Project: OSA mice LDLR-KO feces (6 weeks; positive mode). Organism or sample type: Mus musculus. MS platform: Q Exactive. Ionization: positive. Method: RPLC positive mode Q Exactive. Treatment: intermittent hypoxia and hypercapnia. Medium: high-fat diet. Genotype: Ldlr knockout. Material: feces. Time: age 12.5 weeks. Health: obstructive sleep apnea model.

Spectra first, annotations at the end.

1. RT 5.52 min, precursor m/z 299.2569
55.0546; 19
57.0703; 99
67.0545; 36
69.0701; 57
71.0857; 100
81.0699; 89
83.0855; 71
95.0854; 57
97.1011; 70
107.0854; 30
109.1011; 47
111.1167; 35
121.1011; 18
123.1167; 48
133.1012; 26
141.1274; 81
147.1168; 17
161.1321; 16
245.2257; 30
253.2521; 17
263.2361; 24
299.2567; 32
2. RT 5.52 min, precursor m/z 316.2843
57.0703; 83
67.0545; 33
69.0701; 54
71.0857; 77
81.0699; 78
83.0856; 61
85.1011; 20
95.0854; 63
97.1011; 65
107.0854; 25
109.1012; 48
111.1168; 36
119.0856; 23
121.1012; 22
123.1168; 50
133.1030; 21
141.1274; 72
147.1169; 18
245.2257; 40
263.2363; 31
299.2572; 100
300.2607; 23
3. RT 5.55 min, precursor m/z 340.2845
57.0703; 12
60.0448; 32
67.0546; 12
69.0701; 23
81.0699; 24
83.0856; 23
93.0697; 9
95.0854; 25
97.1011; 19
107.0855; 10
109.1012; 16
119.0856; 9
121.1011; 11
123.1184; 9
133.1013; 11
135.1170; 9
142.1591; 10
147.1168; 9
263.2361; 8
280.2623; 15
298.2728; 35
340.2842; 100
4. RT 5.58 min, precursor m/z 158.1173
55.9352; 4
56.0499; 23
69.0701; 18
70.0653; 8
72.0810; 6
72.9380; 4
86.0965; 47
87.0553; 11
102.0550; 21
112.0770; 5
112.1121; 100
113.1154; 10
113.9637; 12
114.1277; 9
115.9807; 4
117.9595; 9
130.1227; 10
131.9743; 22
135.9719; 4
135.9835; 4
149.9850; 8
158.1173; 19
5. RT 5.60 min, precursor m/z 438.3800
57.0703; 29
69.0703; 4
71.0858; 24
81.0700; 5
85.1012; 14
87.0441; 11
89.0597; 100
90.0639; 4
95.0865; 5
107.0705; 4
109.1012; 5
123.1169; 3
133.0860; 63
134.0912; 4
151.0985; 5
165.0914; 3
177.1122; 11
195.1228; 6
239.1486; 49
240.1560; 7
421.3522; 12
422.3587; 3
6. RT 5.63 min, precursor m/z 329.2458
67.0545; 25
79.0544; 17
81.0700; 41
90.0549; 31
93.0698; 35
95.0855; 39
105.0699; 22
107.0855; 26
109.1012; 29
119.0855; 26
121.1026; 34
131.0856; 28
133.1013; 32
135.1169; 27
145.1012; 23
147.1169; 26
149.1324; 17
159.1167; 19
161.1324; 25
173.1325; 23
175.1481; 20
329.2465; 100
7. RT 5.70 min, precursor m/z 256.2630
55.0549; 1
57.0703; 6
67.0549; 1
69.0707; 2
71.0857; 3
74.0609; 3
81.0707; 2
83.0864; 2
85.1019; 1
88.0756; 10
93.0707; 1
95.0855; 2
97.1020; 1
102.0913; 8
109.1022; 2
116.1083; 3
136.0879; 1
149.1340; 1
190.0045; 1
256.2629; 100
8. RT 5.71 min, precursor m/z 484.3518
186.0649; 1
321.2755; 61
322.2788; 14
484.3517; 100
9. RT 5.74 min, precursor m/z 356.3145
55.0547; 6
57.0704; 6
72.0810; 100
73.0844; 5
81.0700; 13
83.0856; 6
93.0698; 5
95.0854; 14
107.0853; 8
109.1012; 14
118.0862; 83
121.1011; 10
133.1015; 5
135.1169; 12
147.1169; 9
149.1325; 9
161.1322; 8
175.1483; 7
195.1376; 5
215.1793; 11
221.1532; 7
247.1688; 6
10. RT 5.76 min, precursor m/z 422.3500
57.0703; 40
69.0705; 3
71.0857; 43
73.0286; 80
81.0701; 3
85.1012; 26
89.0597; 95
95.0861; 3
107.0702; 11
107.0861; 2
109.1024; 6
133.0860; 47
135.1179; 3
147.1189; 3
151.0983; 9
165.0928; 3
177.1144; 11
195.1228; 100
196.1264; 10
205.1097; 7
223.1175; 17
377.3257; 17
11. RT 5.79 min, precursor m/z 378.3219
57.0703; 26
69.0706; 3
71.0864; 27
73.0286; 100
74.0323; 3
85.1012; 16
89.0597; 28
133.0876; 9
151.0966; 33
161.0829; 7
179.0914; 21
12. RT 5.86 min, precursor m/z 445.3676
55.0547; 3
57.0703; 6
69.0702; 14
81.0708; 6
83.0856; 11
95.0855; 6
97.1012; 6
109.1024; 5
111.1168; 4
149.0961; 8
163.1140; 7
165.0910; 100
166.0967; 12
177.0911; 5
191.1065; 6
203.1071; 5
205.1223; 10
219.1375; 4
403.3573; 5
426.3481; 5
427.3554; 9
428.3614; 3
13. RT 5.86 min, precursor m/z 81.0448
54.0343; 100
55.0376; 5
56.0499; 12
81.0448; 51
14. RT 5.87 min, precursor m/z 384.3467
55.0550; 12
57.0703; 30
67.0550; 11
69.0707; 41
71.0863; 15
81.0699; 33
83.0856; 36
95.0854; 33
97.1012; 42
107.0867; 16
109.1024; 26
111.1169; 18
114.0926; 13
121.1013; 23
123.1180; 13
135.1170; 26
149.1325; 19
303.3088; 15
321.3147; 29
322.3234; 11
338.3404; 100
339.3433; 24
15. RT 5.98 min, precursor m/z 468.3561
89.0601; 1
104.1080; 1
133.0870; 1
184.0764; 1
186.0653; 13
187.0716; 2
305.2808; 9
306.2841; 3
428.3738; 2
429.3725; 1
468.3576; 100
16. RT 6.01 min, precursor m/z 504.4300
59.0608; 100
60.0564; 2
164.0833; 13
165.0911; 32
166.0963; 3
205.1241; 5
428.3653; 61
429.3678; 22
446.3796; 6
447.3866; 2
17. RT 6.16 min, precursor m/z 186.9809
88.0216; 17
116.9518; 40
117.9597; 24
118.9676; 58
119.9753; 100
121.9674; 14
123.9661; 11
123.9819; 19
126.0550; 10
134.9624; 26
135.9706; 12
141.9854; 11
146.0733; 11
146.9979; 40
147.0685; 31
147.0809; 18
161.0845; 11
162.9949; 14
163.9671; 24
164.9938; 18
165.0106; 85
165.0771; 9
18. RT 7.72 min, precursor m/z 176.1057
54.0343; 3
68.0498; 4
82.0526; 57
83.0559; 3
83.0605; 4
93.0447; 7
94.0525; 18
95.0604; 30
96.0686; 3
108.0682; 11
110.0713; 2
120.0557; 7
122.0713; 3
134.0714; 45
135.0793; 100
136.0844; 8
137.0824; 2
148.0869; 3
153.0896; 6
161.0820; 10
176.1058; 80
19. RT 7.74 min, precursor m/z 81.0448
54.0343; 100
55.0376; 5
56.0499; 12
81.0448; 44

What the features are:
1 (299.2569): Composition C18H35O3+; not identified further. Class: Fatty Acyls. (p = 1.00).
Peaks:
  55.0546 C4H7+
  57.0703 C4H9+
  67.0545 C5H7+
  69.0701 C5H9+
  71.0857 C5H11+
  81.0699 C6H9+
  83.0855 C6H11+
  95.0854 C7H11+
  97.1011 C7H13+
  107.0854 C8H11+
  109.1011 C8H13+
  111.1167 C8H15+
  121.1011 C9H13+
  123.1167 C9H15+
  133.1012 C10H13+
  141.1274 C9H17O+
  147.1168 C11H15+
  161.1321 C12H17+
  245.2257 C18H29+ loss of 3 H2O
  253.2521 C17H33O+ loss of CH2O2
  263.2361 C18H31O+ loss of 2 H2O
  299.2567 precursor
2 (316.2843): Composition C18H38NO3+; not identified further.
Peaks:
  57.0703 C4H9+
  67.0545 C5H7+
  69.0701 C5H9+
  71.0857 C5H11+
  81.0699 C6H9+
  83.0856 C6H11+
  85.1011 C6H13+
  95.0854 C7H11+
  97.1011 C7H13+
  107.0854 C8H11+
  109.1012 C8H13+
  111.1168 C8H15+
  119.0856 C9H11+
  121.1012 C9H13+
  123.1168 C9H15+
  141.1274 C9H17O+
  147.1169 C11H15+
  245.2257 C18H29+ loss of H9NO3
  263.2363 C18H31O+ loss of 2 H2O + NH3
  299.2572 C18H35O3+ loss of NH3
3 (340.2845): Composition C20H38NO3+; not identified further.
Peaks:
  57.0703 C4H9+
  60.0448 C2H6NO+
  67.0546 C5H7+
  69.0701 C5H9+
  81.0699 C6H9+
  83.0856 C6H11+
  93.0697 C7H9+
  95.0854 C7H11+
  97.1011 C7H13+
  107.0855 C8H11+
  109.1012 C8H13+
  119.0856 C9H11+
  121.1011 C9H13+
  133.1013 C10H13+
  135.1170 C10H15+
  142.1591 C9H20N+
  147.1168 C11H15+
  263.2361 C18H31O+ loss of C2H7NO2
  280.2623 C18H34NO+ loss of C2H4O2
  298.2728 C18H36NO2+ loss of C2H2O
  340.2842 precursor
4 (158.1173): Composition C8H16NO2+; not identified further.
Peaks:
  56.0499 C3H6N+
  69.0701 C5H9+ loss of C3H7NO2
  70.0653 C4H8N+ loss of C4H8O2
  72.0810 C4H10N+ loss of C4H6O2
  86.0965 C5H12N+ loss of C3H4O2
  102.0550 C4H8NO2+ loss of C4H8
  112.1121 C7H14N+ loss of CH2O2
  114.1277 C7H16N+ loss of CO2
  130.1227 C7H16NO+ loss of CO
  158.1173 precursor
5 (438.3800): C23H52NO6+; most likely C23H48O6 as [M+NH4]+. No structure assigned.
Possible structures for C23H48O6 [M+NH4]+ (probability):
  2-[2-[2-[2-(2-tridecoxyethoxy)ethoxy]ethoxy]ethoxy]ethanol, CCCCCCCCCCCCCOCCOCCOCCOCCOCCO: 0.49
  other: 0.51
Peaks:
  57.0703 C4H9+
  69.0703 C5H9+
  71.0858 C5H11+
  81.0700 C6H9+
  85.1012 C6H13+
  87.0441 C4H7O2+
  95.0865 C7H11+
  109.1012 C8H13+
  195.1228 C8H19O5+
  239.1486 C10H23O6+
  421.3522 C23H49O6+ loss of NH3
6 (329.2458): Composition C22H33O2+; not identified further. Class: Fatty Acyls.
Peaks:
  67.0545 C5H7+
  79.0544 C6H7+
  81.0700 C6H9+
  93.0698 C7H9+
  95.0855 C7H11+
  105.0699 C8H9+
  107.0855 C8H11+
  109.1012 C8H13+
  119.0855 C9H11+
  131.0856 C10H11+
  133.1013 C10H13+
  135.1169 C10H15+
  145.1012 C11H13+
  147.1169 C11H15+
  149.1324 C11H17+
  159.1167 C12H15+
  161.1324 C12H17+
  173.1325 C13H17+
  175.1481 C13H19+
  329.2465 precursor
7 (256.2630): [M+H]+ of Palmitamide (C16H33NO); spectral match. C(CCCCCC)CCCCCCCCC(N)=O Lipid shorthand: FA 16:0 amide. Chain isomers are possible.
Peaks:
  55.0549 C4H7+
  57.0703 C4H9+
  67.0549 C5H7+
  69.0707 C5H9+
  71.0857 C5H11+
  74.0609 C3H8NO+
  81.0707 C6H9+
  83.0864 C6H11+
  85.1019 C6H13+
  88.0756 C4H10NO+
  95.0855 C7H11+
  97.1020 C7H13+
  102.0913 C5H12NO+
  116.1083 C6H14NO+
  256.2629 precursor
8 (484.3518): Not annotated.
9 (356.3145): C21H42NO3+; most likely C21H41NO3 as [M+H]+. No structure assigned. (p = 0.99).
Possible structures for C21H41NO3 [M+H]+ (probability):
  N-Palmitoyl valine, CCCCCCCCCCCCCCCC(=O)NC(C(=O)O)C(C)C: 0.20
  2-(hexadecanoylamino)pentanoic acid, CCCCCCCCCCCCCCCC(=O)NC(CCC)C(=O)O: 0.03
  other: 0.77
Peaks:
  55.0547 C4H7+
  57.0704 C4H9+
  72.0810 C4H10N+
  81.0700 C6H9+
  83.0856 C6H11+
  93.0698 C7H9+
  95.0854 C7H11+
  107.0853 C8H11+
  109.1012 C8H13+
  118.0862 C5H12NO2+
  121.1011 C9H13+
  133.1015 C10H13+
  135.1169 C10H15+
  147.1169 C11H15+
  149.1325 C11H17+
  161.1322 C12H17+
  175.1483 C13H19+
  195.1376 C12H19O2+
10 (422.3500): C22H48NO6+; most likely C22H44O6 as [M+NH4]+. No structure assigned.
Possible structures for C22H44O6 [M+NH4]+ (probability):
  CCCCCCCCCCCCCOCCOCCOCCOCCOC=O (in silico): 0.20
  other: 0.80
Peaks:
  57.0703 C4H9+
  71.0857 C5H11+
  73.0286 C3H5O2+
  85.1012 C6H13+
  107.0702 C4H11O3+
  109.1024 C8H13+
  195.1228 C8H19O5+
  223.1175 C9H19O6+
  377.3257 C21H45O5+ loss of CH3NO
11 (378.3219): C20H44NO5+; most likely C20H40O5 as [M+NH4]+. No structure assigned.
Possible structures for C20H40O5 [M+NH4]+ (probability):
  CCCCCCCCCCCCCOCCOCCOCCOC=O (in silico): 0.17
  other: 0.83
Peaks:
  57.0703 C4H9+
  71.0864 C5H11+
  73.0286 C3H5O2+
  85.1012 C6H13+
  151.0966 C6H15O4+
  179.0914 C7H15O5+
12 (445.3676): Composition C29H49O3+; not identified further. (p = 1.00).
Peaks:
  57.0703 C4H9+
  69.0702 C5H9+
  81.0708 C6H9+
  83.0856 C6H11+
  95.0855 C7H11+
  97.1012 C7H13+
  109.1024 C8H13+
  149.0961 C10H13O+
  165.0910 C10H13O2+
  177.0911 C11H13O2+
  191.1065 C12H15O2+
  203.1071 C13H15O2+
  205.1223 C13H17O2+
  403.3573 C27H47O2+ loss of C2H2O
  427.3554 C29H47O2+ loss of H2O
13 (81.0448): C4H5N2+; most likely C4H4N2 as [M+H]+. No structure assigned.
Possible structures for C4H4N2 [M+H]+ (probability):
  Pyrimidine, c1cncnc1: 0.30
  Pyrazine, c1cnccn1: 0.25
  Pyridazine, c1ccnnc1: 0.06
  other: 0.39
Peaks:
  54.0343 C3H4N+ loss of HCN
  81.0448 precursor
14 (384.3467): C23H46NO3+; most likely C23H45NO3 as [M+H]+. No structure assigned.
Peaks:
  55.0550 C4H7+
  57.0703 C4H9+
  67.0550 C5H7+
  69.0707 C5H9+
  71.0863 C5H11+
  81.0699 C6H9+
  83.0856 C6H11+
  95.0854 C7H11+
  97.1012 C7H13+
  107.0867 C8H11+
  109.1024 C8H13+
  111.1169 C8H15+
  121.1013 C9H13+
  123.1180 C9H15+
  135.1170 C10H15+
  149.1325 C11H17+
  321.3147 C22H41O+ loss of CH5NO2
  338.3404 C22H44NO+ loss of CH2O2
15 (468.3561): No confident match or formula.
16 (504.4300): Unknown.
17 (186.9809): Unassigned.
18 (176.1057): Not annotated.
19 (81.0448): C4H5N2+; most likely C4H4N2 as [M+H]+. No structure assigned.
Possible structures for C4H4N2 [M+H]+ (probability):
  Pyrazine, c1cnccn1: 0.33
  Pyrimidine, c1cncnc1: 0.24
  Pyridazine, c1ccnnc1: 0.06
  other: 0.37
Peaks:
  54.0343 C3H4N+ loss of HCN
  81.0448 precursor
